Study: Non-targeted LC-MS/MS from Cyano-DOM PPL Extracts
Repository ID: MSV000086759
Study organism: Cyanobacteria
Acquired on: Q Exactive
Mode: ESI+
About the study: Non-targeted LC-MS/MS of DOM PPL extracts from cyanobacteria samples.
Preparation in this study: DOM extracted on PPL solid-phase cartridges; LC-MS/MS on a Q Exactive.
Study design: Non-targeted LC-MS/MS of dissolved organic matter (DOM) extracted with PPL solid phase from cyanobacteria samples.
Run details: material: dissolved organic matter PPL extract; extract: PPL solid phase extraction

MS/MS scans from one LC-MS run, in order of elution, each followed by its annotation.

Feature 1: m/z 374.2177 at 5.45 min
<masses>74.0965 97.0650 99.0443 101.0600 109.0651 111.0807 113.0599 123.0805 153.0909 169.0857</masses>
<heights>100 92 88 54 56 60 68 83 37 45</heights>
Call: Fragments: 99.0443 C5H7O2+, 97.0650 C6H9O+. The ion is C18H32NO7+. Confidence 0.93.

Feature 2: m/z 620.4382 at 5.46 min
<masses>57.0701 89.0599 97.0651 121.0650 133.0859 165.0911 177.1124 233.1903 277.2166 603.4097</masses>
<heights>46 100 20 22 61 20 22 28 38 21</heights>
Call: Fragment formulas: 277.2166 C18H29O2+, 133.0859 C6H13O3+, 89.0599 C4H9O2+, 57.0701 C4H9+. The ion is C32H62NO10+. Confidence 0.99.

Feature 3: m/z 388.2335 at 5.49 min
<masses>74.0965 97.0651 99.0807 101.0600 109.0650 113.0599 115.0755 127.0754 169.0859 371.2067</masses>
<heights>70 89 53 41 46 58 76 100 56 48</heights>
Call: Fragment formulas: 169.0859 C9H13O3+, 127.0754 C7H11O2+, 115.0755 C6H11O2+, 113.0599 C6H9O2+, 99.0807 C6H11O+, 97.0651 C6H9O+. The ion is C19H34NO7+. Confidence 0.98.

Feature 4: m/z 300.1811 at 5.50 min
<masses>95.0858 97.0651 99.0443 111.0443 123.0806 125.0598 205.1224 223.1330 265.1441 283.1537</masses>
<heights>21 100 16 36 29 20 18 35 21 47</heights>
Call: Main product ions: 283.1537 C15H23O5+, 111.0443 C6H7O2+, 97.0651 C6H9O+. Ion C15H26NO5+, likely [M+NH4]+ of C15H22O5; structure open. Confidence 1.00.

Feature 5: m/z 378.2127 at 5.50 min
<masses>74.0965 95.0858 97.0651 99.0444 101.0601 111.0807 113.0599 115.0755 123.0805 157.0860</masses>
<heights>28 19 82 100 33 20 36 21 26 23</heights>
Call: Assigned ions: 157.0860 C8H13O3+, 123.0805 C8H11O+, 113.0599 C6H9O2+, 101.0601 C5H9O2+, 99.0444 C5H7O2+, 97.0651 C6H9O+. The ion is C17H32NO8+. Confidence 0.95.

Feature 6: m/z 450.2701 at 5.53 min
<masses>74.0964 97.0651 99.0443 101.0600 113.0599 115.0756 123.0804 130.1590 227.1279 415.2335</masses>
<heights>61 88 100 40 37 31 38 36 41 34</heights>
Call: Assigned ions: 99.0443 C5H7O2+, 97.0651 C6H9O+. The ion is C21H40NO9+. Confidence 0.94.

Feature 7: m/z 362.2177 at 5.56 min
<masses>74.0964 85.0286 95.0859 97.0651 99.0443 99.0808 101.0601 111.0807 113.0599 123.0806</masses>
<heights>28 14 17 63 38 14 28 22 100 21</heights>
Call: Main product ions: 113.0599 C6H9O2+, 97.0651 C6H9O+. The ion is C17H32NO7+. Confidence 0.98.

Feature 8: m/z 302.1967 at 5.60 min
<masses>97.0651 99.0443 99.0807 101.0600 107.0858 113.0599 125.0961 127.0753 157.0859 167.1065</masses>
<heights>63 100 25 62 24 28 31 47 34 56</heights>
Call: Fragment formulas: 101.0600 C5H9O2+, 99.0443 C5H7O2+, 97.0651 C6H9O+. The ion is C15H28NO5+. Confidence 0.98.
